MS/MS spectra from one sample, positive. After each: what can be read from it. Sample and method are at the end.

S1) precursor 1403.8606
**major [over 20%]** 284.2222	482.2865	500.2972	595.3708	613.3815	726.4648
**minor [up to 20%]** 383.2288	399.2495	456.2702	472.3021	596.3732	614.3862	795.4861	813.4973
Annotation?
No annotation. tR 7.4 min.

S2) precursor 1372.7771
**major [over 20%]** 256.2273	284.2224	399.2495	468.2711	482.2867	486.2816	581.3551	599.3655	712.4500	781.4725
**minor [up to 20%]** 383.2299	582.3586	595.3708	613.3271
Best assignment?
Unassigned. tR 7.4 min.

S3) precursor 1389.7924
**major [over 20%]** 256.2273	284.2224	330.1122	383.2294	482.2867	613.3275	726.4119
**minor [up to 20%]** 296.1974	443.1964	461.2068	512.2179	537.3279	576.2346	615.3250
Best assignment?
Unknown. tR 7.5 min.

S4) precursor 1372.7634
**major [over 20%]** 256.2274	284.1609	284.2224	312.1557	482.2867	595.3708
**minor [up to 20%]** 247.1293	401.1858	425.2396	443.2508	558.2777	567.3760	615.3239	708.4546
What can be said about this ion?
Not annotated. tR 7.6 min.

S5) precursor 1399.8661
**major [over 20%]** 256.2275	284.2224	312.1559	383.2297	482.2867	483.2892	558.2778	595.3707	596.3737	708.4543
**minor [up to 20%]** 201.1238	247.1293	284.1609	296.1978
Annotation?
No confident match or formula. tR 7.8 min.

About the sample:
Sample origin: Pseudomonas sp. GM30
Mass spectrometer: Q Exactive
This injection: material: culture supernatant; extract: methanol-water (1:1); medium: R2A; method: C18 reverse phase, positive mode, Q Exactive; strain: Pseudomonas sp. GM30
Title: Populus trees 153 microbial isolates
Repository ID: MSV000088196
